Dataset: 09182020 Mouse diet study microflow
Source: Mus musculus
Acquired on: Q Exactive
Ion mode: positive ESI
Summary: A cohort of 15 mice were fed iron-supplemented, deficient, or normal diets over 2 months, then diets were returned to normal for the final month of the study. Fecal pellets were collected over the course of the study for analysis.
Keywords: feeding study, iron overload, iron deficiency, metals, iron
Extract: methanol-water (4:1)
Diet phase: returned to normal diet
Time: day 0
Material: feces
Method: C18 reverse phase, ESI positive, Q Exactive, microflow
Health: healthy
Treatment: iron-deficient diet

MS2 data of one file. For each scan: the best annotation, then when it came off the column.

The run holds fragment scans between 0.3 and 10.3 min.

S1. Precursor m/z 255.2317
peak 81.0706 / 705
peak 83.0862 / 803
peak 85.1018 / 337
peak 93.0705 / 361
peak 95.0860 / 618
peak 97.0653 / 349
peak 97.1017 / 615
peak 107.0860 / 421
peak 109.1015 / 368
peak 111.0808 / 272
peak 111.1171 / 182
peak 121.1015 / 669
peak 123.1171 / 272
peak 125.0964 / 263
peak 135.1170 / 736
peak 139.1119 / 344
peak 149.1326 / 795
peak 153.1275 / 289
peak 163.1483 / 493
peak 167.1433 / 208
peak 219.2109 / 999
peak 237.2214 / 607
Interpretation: Ion formula C16H31O2+; adduct and structure open. Likely class: Fatty Acyls. Estimated probability 1.00. RT 6.3 min.
Fragment ions: 81.0706: C6H9+; 83.0862: C6H11+; 85.1018: C6H13+; 93.0705: C7H9+; 95.0860: C7H11+; 97.0653: C6H9O+; 97.1017: C7H13+; 107.0860: C8H11+; 109.1015: C8H13+; 111.0808: C7H11O+; 111.1171: C8H15+; 123.1171: C9H15+; 125.0964: C8H13O+; 135.1170: C10H15+; 139.1119: C9H15O+; 153.1275: C10H17O+; 167.1433: C11H19O+ loss of C5H12O; 219.2109: C16H27+ loss of 2 H2O; 237.2214: C16H29O+ loss of H2O

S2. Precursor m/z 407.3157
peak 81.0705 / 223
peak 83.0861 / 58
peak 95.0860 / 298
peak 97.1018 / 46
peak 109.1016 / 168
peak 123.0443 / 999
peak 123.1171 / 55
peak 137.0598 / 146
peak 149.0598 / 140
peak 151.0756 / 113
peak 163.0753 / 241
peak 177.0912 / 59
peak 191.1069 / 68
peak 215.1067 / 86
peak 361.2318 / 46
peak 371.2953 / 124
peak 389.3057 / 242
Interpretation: Ion formula C25H43O4+; adduct and structure open. Estimated probability 1.00. RT 6.4 min.
Fragment ions: 81.0705: C6H9+; 83.0861: C6H11+; 95.0860: C7H11+; 97.1018: C7H13+; 109.1016: C8H13+; 123.0443: C7H7O2+; 123.1171: C9H15+; 137.0598: C8H9O2+; 149.0598: C9H9O2+; 151.0756: C9H11O2+; 163.0753: C10H11O2+; 177.0912: C11H13O2+; 191.1069: C12H15O2+; 215.1067: C14H15O2+; 371.2953: C25H39O2+ loss of 2 H2O; 389.3057: C25H41O3+ loss of H2O

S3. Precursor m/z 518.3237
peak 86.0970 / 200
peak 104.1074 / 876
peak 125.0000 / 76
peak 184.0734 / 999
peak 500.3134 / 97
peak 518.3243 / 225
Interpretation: Lipid: LPC 18:3 (C26H48NO7P, [M+H]+). RT 5.7 min.
Fragment ions: 86.0970: C5H12N+; 104.1074: C5H14NO+; 125.0000: C2H6O4P+; 184.0734: C5H15NO4P+; 500.3134: C26H47NO6P+ loss of H2O; 518.3243: precursor

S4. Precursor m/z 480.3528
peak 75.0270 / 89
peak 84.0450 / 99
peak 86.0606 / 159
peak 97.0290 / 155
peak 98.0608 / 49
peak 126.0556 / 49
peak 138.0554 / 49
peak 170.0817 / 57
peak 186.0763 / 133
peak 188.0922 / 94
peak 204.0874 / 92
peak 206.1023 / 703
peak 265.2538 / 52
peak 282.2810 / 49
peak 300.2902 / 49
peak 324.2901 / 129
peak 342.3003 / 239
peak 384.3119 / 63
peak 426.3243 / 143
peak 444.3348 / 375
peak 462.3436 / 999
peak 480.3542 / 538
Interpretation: Ion C24H50NO8+, likely [M+H]+ of C24H49NO8; structure open. Estimated probability 0.97. RT 5.1 min.
Fragment ions: 84.0450: C4H6NO+; 86.0606: C4H8NO+; 97.0290: C5H5O2+; 98.0608: C5H8NO+; 126.0556: C6H8NO2+; 138.0554: C7H8NO2+; 170.0817: C8H12NO3+; 186.0763: C8H12NO4+; 188.0922: C8H14NO4+; 204.0874: C8H14NO5+; 206.1023: C8H16NO5+; 300.2902: C18H38NO2+; 342.3003: C20H40NO3+; 384.3119: C22H42NO4+ loss of C2H8O4; 462.3436: C24H48NO7+ loss of H2O; 480.3542: precursor

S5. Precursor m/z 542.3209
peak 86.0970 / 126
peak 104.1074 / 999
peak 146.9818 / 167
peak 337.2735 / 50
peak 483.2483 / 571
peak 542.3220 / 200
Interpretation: Ion C26H50NNaO7P+, likely [M+Na]+ of C26H50NO7P; structure open. Estimated probability 0.99. RT 5.9 min.
Fragment ions: 86.0970: C5H12N+; 104.1074: C5H14NO+; 146.9818: C2H5NaO4P+; 337.2735: C21H37O3+; 483.2483: C23H41NaO7P+ loss of C3H9N; 542.3220: precursor

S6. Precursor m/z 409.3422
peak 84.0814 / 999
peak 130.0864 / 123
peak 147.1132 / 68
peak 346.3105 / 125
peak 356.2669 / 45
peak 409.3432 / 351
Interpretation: Ion C24H45N2O3+, likely [M+H]+ of C24H44N2O3; structure open. Estimated probability 0.99. RT 5.6 min.
Fragment ions: 84.0814: C5H10N+; 130.0864: C6H12NO2+; 147.1132: C6H15N2O2+; 346.3105: C23H40NO+ loss of CH5NO2; 409.3432: precursor

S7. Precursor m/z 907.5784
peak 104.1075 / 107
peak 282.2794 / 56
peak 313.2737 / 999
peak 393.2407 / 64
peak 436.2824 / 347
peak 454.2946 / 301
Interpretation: Ion formula C42H89N2O14P2+; adduct and structure open. Estimated probability 0.99. RT 6.0 min.
Fragment ions: 104.1075: C5H14NO+; 282.2794: C18H36NO+; 313.2737: C19H37O3+; 436.2824: C21H43NO6P+; 454.2946: C21H45NO7P+

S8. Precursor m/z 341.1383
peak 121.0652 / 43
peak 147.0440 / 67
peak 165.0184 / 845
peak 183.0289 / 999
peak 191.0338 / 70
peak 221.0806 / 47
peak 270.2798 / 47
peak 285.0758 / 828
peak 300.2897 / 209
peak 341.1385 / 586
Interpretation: Formula C20H20O5, ion [M+H]+. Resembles 8-Prenylnaringenin (CC(C)=CCc1c(O)cc(O)c2c1OC(c1ccc(O)cc1)CC2=O) but not peak for peak; possibly an isomer. RT 5.5 min.
Fragment ions: 121.0652: C8H9O+; 147.0440: C9H7O2+; 165.0184: C8H5O4+; 183.0289: C8H7O5+; 191.0338: C10H7O4+; 221.0806: C12H13O4+; 285.0758: C16H13O5+ loss of C4H8; 341.1385: precursor

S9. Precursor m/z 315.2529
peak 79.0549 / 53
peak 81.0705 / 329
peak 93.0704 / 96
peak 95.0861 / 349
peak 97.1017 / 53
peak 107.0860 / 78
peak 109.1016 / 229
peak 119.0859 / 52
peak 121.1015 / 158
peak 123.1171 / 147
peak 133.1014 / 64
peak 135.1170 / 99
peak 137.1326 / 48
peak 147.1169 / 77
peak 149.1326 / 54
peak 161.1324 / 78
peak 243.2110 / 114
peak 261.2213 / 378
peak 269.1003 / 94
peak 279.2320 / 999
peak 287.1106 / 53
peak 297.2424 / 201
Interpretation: Ion C18H35O4+, likely [M+H]+ of C18H34O4; structure open. Estimated probability 0.82. RT 5.5 min.
Fragment ions: 79.0549: C6H7+; 81.0705: C6H9+; 93.0704: C7H9+; 95.0861: C7H11+; 97.1017: C7H13+; 107.0860: C8H11+; 109.1016: C8H13+; 119.0859: C9H11+; 123.1171: C9H15+; 133.1014: C10H13+; 135.1170: C10H15+; 137.1326: C10H17+; 147.1169: C11H15+; 149.1326: C11H17+; 161.1324: C12H17+; 243.2110: C18H27+ loss of H8O4; 261.2213: C18H29O+ loss of 3 H2O; 279.2320: C18H31O2+ loss of 2 H2O; 297.2424: C18H33O3+ loss of H2O
Structure candidates for C18H34O4 [M+H]+, most likely first: 18-hydroxy-(9,10)-epoxy-octadecanoate, O=C(O)CCCCCCCC1OC1CCCCCCCCO: 0.10; not listed: 0.90

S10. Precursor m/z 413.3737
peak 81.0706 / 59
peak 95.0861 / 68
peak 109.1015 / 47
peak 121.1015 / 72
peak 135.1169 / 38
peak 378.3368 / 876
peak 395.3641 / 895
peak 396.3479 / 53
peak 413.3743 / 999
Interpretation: Ion C24H49N2O3+, likely [M+H]+ of C24H48N2O3; structure open. Estimated probability 0.96. RT 5.1 min.
Fragment ions: 81.0706: C6H9+; 95.0861: C7H11+; 109.1015: C8H13+; 135.1169: C10H15+; 378.3368: C24H44NO2+ loss of H2O + NH3; 395.3641: C24H47N2O2+ loss of H2O; 396.3479: C24H46NO3+ loss of NH3; 413.3743: precursor

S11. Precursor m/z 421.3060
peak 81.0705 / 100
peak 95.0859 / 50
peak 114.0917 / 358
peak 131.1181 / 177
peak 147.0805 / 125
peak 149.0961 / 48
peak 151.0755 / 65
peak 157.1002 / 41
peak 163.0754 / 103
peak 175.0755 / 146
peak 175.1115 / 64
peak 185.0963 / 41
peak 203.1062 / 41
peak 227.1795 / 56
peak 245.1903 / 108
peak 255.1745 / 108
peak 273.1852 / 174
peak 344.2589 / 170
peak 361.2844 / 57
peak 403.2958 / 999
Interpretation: Ion C24H41N2O4+, likely [M+H]+ of C24H40N2O4; structure open. Estimated probability 0.81. RT 5.4 min.
Fragment ions: 81.0705: C6H9+; 95.0859: C7H11+; 114.0917: C6H12NO+; 131.1181: C6H15N2O+; 147.0805: C10H11O+; 149.0961: C10H13O+; 151.0755: C9H11O2+; 163.0754: C10H11O2+; 175.0755: C11H11O2+; 175.1115: C12H15O+; 185.0963: C13H13O+; 203.1062: C13H15O2+; 227.1795: C17H23+; 245.1903: C17H25O+; 273.1852: C18H25O2+; 344.2589: C22H34NO2+ loss of C2H7NO2; 403.2958: C24H39N2O3+ loss of H2O

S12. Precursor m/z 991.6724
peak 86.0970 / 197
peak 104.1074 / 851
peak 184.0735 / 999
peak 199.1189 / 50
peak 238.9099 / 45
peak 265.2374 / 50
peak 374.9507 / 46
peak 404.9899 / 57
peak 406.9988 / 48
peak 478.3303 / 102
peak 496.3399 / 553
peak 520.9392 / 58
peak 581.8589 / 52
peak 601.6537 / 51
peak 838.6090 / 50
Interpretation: Ion formula C48H101N2O14P2+; adduct and structure open. Likely class: Glycerophospholipids. Estimated probability 0.98. RT 6.0 min.
Fragment ions: 86.0970: C5H12N+; 104.1074: C5H14NO+; 184.0735: C5H15NO4P+; 478.3303: C24H49NO6P+; 496.3399: C24H51NO7P+

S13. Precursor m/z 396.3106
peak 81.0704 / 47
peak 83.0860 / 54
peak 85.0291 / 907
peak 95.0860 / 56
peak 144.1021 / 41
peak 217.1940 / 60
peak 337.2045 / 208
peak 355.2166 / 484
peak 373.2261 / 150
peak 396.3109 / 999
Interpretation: Ion formula C23H42NO4+; adduct and structure open. Likely class: Fatty Acyls. Estimated probability 0.99. RT 5.3 min.
Fragment ions: 81.0704: C6H9+; 83.0860: C6H11+; 85.0291: C4H5O2+; 95.0860: C7H11+; 144.1021: C7H14NO2+; 396.3109: precursor

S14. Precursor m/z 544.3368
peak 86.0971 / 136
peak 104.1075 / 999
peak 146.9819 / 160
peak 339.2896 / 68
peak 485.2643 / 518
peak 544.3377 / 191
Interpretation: C26H52NO7P, seen as [M+Na]+: LPC 18:1. The chain is known only by its carbons and double bonds. RT 6.1 min.
Fragment ions: 86.0971: C5H12N+; 104.1075: C5H14NO+; 146.9819: C2H5NaO4P+; 339.2896: C21H39O3+; 485.2643: C23H43NaO7P+ loss of C3H9N; 544.3377: precursor

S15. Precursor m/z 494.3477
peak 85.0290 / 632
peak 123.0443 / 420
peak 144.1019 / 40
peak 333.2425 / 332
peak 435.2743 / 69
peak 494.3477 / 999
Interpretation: CAR 21:4;O2, C28H47NO6, [M+H]+; acylcarnitine by its class-specific fragments. RT 5.1 min.
Fragment ions: 85.0290: C4H5O2+; 123.0443: C7H7O2+; 144.1019: C7H14NO2+; 333.2425: C21H33O3+; 435.2743: C25H39O6+ loss of C3H9N; 494.3477: precursor

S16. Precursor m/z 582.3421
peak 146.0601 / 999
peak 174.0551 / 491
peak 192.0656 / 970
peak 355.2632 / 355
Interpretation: Ion C34H48NO7+, likely [M+H]+ of C34H47NO7; structure open. Estimated probability 0.97. RT 5.9 min.
Fragment ions: 146.0601: C9H8NO+; 174.0551: C10H8NO2+; 192.0656: C10H10NO3+; 355.2632: C24H35O2+
Structure candidates for C34H47NO7 [M+H]+, most likely first: CC(CCC(=O)O)C1CCC2C3C(O)CC4CC(OC(=O)CC5C(=O)Nc6ccccc65)CCC4(C)C3CC(O)C12C (in silico): 0.17; not listed: 0.83

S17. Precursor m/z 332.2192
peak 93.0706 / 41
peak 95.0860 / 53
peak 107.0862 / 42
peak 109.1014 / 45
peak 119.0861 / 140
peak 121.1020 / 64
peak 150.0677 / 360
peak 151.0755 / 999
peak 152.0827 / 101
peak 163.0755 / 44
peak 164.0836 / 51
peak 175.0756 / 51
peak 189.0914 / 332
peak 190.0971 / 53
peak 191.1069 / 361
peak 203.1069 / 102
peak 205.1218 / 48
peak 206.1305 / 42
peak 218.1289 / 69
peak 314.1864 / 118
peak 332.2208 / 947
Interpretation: Ion formula C18H31NNaO3+; adduct and structure open. This ion alone may not settle the call. Estimated probability 0.98. RT 5.8 min.
Fragment ions: 93.0706: C7H9+; 95.0860: C7H11+; 107.0862: C8H11+; 109.1014: C8H13+; 119.0861: C9H11+; 150.0677: C9H10O2+•; 151.0755: C9H11O2+; 152.0827: C9H12O2+•; 163.0755: C10H11O2+; 175.0756: C11H11O2+; 191.1069: C12H15O2+; 332.2208: precursor

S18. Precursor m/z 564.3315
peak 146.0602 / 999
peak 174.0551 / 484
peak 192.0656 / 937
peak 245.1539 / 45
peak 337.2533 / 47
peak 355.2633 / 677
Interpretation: Ion C34H46NO6+, likely [M+H]+ of C34H45NO6; structure open. Estimated probability 0.92. RT 5.9 min.
Fragment ions: 146.0602: C9H8NO+; 174.0551: C10H8NO2+; 192.0656: C10H10NO3+; 245.1539: C16H21O2+; 337.2533: C24H33O+; 355.2633: C24H35O2+
Structure candidates for C34H45NO6 [M+H]+, most likely first: CC(CCC(=O)O)C1CCC2C3C(=O)CC4CC(OC(=O)CC5C(=O)Nc6ccccc65)CCC4(C)C3CCC12C (in silico): 0.14; CC(CCC(=O)O)C1CCC2C3CCC4CC(OC(=O)CC5C(=O)Nc6ccccc65)CCC4(C)C3CC(=O)C12C (in silico): 0.05; not listed: 0.81

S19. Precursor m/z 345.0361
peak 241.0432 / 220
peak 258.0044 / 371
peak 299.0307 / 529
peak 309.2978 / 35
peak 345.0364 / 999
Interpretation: Ion C16H13N2O3S2+, likely [M+H]+ of C16H12N2O3S2; structure open. Estimated probability 0.97. RT 5.2 min.
Fragment ions: 241.0432: C13H9N2OS+; 258.0044: C13H8NOS2+ loss of C3H5NO2; 299.0307: C15H11N2OS2+ loss of CH2O2; 345.0364: precursor
Structure candidates for C16H12N2O3S2 [M+H]+, most likely first: O=C(O)C1CSC(C2=NC3=CC(C=c4cc(O)ccc4=C3)S2)=N1: 0.12; COc1ccc2c(ccc3nc(C4=NC(C(=O)O)CS4)sc32)c1 (in silico): 0.10; O=C(O)C1CSC(c2cc(O)c3c(c2)Sc2ccccc2N3)=N1 (in silico): 0.03; not listed: 0.75

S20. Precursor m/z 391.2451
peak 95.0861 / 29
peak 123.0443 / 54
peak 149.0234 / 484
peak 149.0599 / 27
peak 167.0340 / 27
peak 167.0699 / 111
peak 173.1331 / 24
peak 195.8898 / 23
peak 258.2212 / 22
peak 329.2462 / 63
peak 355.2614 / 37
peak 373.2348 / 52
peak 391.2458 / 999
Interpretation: Ion C21H36NaO5+, likely [M+Na]+ of C21H36O5; structure open. Estimated probability 0.92. RT 6.1 min.
Fragment ions: 95.0861: C7H11+; 123.0443: C7H7O2+; 149.0234: C8H5O3+; 149.0599: C9H9O2+; 167.0340: C8H7O4+; 167.0699: C9H11O3+; 173.1331: C13H17+; 329.2462: C20H34NaO2+ loss of CH2O3; 373.2348: C21H34NaO4+ loss of H2O; 391.2458: precursor
